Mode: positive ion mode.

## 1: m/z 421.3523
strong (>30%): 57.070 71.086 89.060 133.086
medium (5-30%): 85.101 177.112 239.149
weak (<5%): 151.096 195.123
C23H49O6+; most likely C23H48O6 as [M+H]+. No structure assigned. Class: Organooxygen compounds. Eluted at 5.0 min.
Peak assignments: 57.070 C4H9+; 71.086 C5H11+; 85.101 C6H13+; 151.096 C6H15O4+; 195.123 C8H19O5+; 239.149 C10H23O6+
Chance of each structure for C23H48O6 [M+H]+: 2-[2-[2-[2-(2-tridecoxyethoxy)ethoxy]ethoxy]ethoxy]ethanol, CCCCCCCCCCCCCOCCOCCOCCOCCOCCO (48%); other (52%)

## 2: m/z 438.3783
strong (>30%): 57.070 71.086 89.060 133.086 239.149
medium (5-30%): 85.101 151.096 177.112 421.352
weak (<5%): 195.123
C23H52NO6+; most likely C23H48O6 as [M+NH4]+. No structure assigned. Class: Organooxygen compounds. Eluted at 5.0 min.
Peak assignments: 57.070 C4H9+; 71.086 C5H11+; 85.101 C6H13+; 151.096 C6H15O4+; 195.123 C8H19O5+; 239.149 C10H23O6+; 421.352 C23H49O6+ (NH3 lost)
Chance of each structure for C23H48O6 [M+NH4]+: 2-[2-[2-[2-(2-tridecoxyethoxy)ethoxy]ethoxy]ethoxy]ethanol, CCCCCCCCCCCCCOCCOCCOCCOCCOCCO (30%); other (70%)

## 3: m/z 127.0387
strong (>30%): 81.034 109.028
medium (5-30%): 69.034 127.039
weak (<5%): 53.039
Ion formula C6H7O3+; adduct and structure open. Eluted at 5.1 min.
Peak assignments: 53.039 C4H5+ (C2H2O3 lost); 69.034 C4H5O+ (C2H2O2 lost); 81.034 C5H5O+ (CH2O2 lost); 109.028 C6H5O2+ (H2O lost); 127.039 C6H7O3+ (precursor)

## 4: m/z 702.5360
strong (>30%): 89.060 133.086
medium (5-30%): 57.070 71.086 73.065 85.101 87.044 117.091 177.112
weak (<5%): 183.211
C35H76NO12+; most likely C35H72O12 as [M+NH4]+. No structure assigned. Class: Organooxygen compounds. Eluted at 5.1 min.
Peak assignments: 57.070 C4H9+; 71.086 C5H11+; 73.065 C4H9O+; 85.101 C6H13+; 87.044 C4H7O2+; 89.060 C4H9O2+; 117.091 C6H13O2+; 133.086 C6H13O3+; 177.112 C8H17O4+; 183.211 C13H27+
Chance of each structure for C35H72O12 [M+NH4]+: CCCCCCCCCCCCCOCCOCCOCCOCCOCCOCCOCCOCCOCCOCCOCCO (30%); CC(C)CCCCCCCCCCOCCOCCOCCOCCOCCOCCOCCOCCOCCOCCOCCO (8%); other (62%)

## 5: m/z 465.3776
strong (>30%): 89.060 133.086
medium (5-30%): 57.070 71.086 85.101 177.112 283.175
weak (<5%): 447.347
C25H53O7+; most likely C25H52O7 as [M+H]+. No structure assigned. Eluted at 5.2 min.
Peak assignments: 57.070 C4H9+; 71.086 C5H11+; 85.101 C6H13+; 283.175 C12H27O7+
Chance of each structure for C25H52O7 [M+H]+: CCCCCCCCCCCCCOCCOCCOCCOCCOCCOCCO (30%); CC(C)CCCCCCCCCCOCCOCCOCCOCCOCCOCCO (12%); other (58%)

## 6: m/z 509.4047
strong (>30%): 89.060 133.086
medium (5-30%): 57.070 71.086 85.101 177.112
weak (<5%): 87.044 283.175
C27H57O8+; most likely C27H56O8 as [M+H]+. No structure assigned. Class: Organooxygen compounds. Eluted at 5.2 min.
Peak assignments: 57.070 C4H9+; 71.086 C5H11+; 85.101 C6H13+; 87.044 C4H7O2+; 283.175 C12H27O7+
Chance of each structure for C27H56O8 [M+H]+: CCCCCCCCCCCCCOCCOCCOCCOCCOCCOCCOCCO (30%); CC(C)CCCCCCCCCCOCCOCCOCCOCCOCCOCCOCCO (10%); other (60%)

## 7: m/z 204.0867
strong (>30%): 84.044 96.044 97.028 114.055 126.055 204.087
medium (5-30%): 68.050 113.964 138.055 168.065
Ion formula C8H14NO5+; adduct and structure open. Class: Organooxygen compounds. Eluted at 5.2 min.
Peak assignments: 68.050 C4H6N+; 84.044 C4H6NO+; 96.044 C5H6NO+; 97.028 C5H5O2+; 114.055 C5H8NO2+ (C3H6O3 lost); 126.055 C6H8NO2+ (C2H6O3 lost); 138.055 C7H8NO2+ (CH6O3 lost); 168.065 C8H10NO3+ (2 H2O lost); 204.087 C8H14NO5+ (precursor)

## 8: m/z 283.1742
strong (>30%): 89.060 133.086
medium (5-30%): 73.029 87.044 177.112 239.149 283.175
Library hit: Hexaethylene glycol; C12H26O7; [M+H]+; OCCOCCOCCOCCOCCOCCO. Belongs to Organooxygen compounds. Eluted at 5.2 min.
Peak assignments: 87.044 C4H7O2+; 89.060 C4H9O2+ from *CCOCCO; 133.086 C6H13O3+ from *CCOCCOCCO; 177.112 C8H17O4+ from *CCOCCOCCOCCO; 239.149 C10H23O6+ (C2H4O lost); 283.175 C12H27O7+ (precursor)

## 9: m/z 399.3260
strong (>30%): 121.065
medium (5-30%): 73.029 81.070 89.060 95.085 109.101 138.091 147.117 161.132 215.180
Ion formula C27H43O2+; adduct and structure open. Class: Steroids and steroid derivatives. Eluted at 5.2 min.
Peak assignments: 73.029 C3H5O2+; 81.070 C6H9+; 95.085 C7H11+; 109.101 C8H13+; 121.065 C8H9O+; 147.117 C11H15+; 161.132 C12H17+; 215.180 C16H23+

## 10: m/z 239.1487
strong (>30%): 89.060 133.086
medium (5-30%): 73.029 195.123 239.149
Ion formula C10H23O6+; adduct and structure open. Class: Organooxygen compounds. Possibly formed in the source. Eluted at 5.2 min.
Peak assignments: 73.029 C3H5O2+; 89.060 C4H9O2+; 133.086 C6H13O3+; 195.123 C8H19O5+ (C2H4O lost); 239.149 C10H23O6+ (precursor)

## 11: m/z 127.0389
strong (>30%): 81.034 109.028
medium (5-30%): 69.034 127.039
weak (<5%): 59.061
Level 3: related to the [M+H]+ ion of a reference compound, Cc1cc(O)c(C)o1, with +O -H2 (+13.9793 Da). That gives C6H6O3 ([M+H]+). Reads as CH2 oxidized to a carbonyl. Treat the relationship as a lead only. Eluted at 5.2 min.
Peak assignments: 69.034 C4H5O+ (C2H2O2 lost); 81.034 C5H5O+ (CH2O2 lost); 109.028 C6H5O2+ (H2O lost); 127.039 C6H7O3+ (precursor)

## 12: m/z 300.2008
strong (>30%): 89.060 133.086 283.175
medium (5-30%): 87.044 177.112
Hexaethylene glycol, OCCOCCOCCOCCOCCOCCO; C12H26O7, [M+NH4]+. No standard was run. Eluted at 5.3 min.
Peak assignments: 87.044 C4H7O2+; 89.060 C4H9O2+ from *CCOCCO; 133.086 C6H13O3+ from *CCOCCOCCO; 283.175 C12H27O7+ (NH3 lost)
Chance of each structure for C12H26O7 [M+NH4]+: Hexaethylene glycol, OCCOCCOCCOCCOCCOCCO (94%); other (6%)

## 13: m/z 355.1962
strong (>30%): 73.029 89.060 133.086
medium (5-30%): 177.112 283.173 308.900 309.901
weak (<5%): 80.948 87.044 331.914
C15H31O9+; most likely C15H30O9 as [M+H]+. No structure assigned. Class: Carboxylic acids and derivatives. Eluted at 5.3 min.
Peak assignments: 73.029 C3H5O2+; 87.044 C4H7O2+; 89.060 C4H9O2+; 133.086 C6H13O3+; 177.112 C8H17O4+
Chance of each structure for C15H30O9 [M+H]+: O=COCCOCCOCCOCCOCCOCCOCCO (in silico) (22%); other (78%)

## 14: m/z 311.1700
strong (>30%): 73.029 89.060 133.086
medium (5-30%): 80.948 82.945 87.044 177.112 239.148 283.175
C13H27O8+; most likely C13H26O8 as [M+H]+. No structure assigned. Class: Carboxylic acids and derivatives. Eluted at 5.3 min.
Peak assignments: 73.029 C3H5O2+; 87.044 C4H7O2+; 89.060 C4H9O2+; 133.086 C6H13O3+; 177.112 C8H17O4+; 239.148 C10H23O6+ (C3H4O2 lost); 283.175 C12H27O7+ (CO lost)
Chance of each structure for C13H26O8 [M+H]+: O=COCCOCCOCCOCCOCCOCCO (58%); O=C(O)CCOCCOCCOCCOCCOCCO (3%); other (39%)

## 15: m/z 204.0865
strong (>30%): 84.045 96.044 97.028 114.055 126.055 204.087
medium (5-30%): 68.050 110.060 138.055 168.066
Ion formula C8H14NO5+; adduct and structure open. Class: Organooxygen compounds. Eluted at 5.4 min.
Peak assignments: 68.050 C4H6N+; 84.045 C4H6NO+; 96.044 C5H6NO+; 97.028 C5H5O2+; 110.060 C6H8NO+ (C2H6O4 lost); 114.055 C5H8NO2+ (C3H6O3 lost); 126.055 C6H8NO2+ (C2H6O3 lost); 138.055 C7H8NO2+ (CH6O3 lost); 168.066 C8H10NO3+ (2 H2O lost); 204.087 C8H14NO5+ (precursor)

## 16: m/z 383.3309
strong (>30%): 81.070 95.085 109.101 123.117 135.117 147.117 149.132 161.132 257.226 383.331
Ion formula C27H43O+; adduct and structure open. Class: Steroids and steroid derivatives. Eluted at 5.4 min.
Peak assignments: 81.070 C6H9+; 95.085 C7H11+; 109.101 C8H13+; 123.117 C9H15+; 135.117 C10H15+; 147.117 C11H15+; 149.132 C11H17+; 161.132 C12H17+; 257.226 C19H29+; 383.331 C27H43O+ (precursor)

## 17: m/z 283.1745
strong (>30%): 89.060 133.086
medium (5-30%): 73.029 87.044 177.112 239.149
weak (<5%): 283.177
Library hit: Hexaethylene glycol; C12H26O7; [M+H]+; OCCOCCOCCOCCOCCOCCO. Regioisomers cannot be ruled out by MS2. Eluted at 5.4 min.
Peak assignments: 87.044 C4H7O2+; 89.060 C4H9O2+ from *CCOCCO; 133.086 C6H13O3+ from *CCOCCOCCO; 177.112 C8H17O4+ from *CCOCCOCCOCCO; 239.149 C10H23O6+ (C2H4O lost); 283.177 C12H27O7+ (precursor)

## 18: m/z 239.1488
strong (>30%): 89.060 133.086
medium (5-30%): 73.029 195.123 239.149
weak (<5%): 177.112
Ion formula C10H23O6+; adduct and structure open. Class: Organooxygen compounds. Possibly formed in the source. Eluted at 5.4 min.
Peak assignments: 73.029 C3H5O2+; 89.060 C4H9O2+; 133.086 C6H13O3+; 177.112 C8H17O4+ (C2H6O2 lost); 195.123 C8H19O5+ (C2H4O lost); 239.149 C10H23O6+ (precursor)

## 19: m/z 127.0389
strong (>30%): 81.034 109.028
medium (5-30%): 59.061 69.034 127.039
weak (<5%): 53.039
Ion formula C6H7O3+; adduct and structure open. Eluted at 5.4 min.
Peak assignments: 53.039 C4H5+ (C2H2O3 lost); 69.034 C4H5O+ (C2H2O2 lost); 81.034 C5H5O+ (CH2O2 lost); 109.028 C6H5O2+ (H2O lost); 127.039 C6H7O3+ (precursor)

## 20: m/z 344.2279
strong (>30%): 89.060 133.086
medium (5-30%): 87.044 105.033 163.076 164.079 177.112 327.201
heptaethylene glycol, OCCOCCOCCOCCOCCOCCOCCO; C14H30O8, [M+NH4]+. No standard was run. Class: Organooxygen compounds. Eluted at 5.4 min.
Peak assignments: 87.044 C4H7O2+; 89.060 C4H9O2+ from *CCOCCO; 105.033 C7H5O+; 133.086 C6H13O3+ from *CCOCCOCCO; 163.076 C10H11O2+; 177.112 C8H17O4+ from *CCOCCOCCOCCO; 327.201 C14H31O8+ (NH3 lost)
Chance of each structure for C14H30O8 [M+NH4]+: heptaethylene glycol, OCCOCCOCCOCCOCCOCCOCCO (95%); other (5%)

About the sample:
Source given for the study: environmental samples
Acquired on: Q Exactive
Preparation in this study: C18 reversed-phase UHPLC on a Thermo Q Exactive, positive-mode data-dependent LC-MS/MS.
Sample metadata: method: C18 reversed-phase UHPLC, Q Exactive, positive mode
Study: EMP 500 Metabolomics
Repository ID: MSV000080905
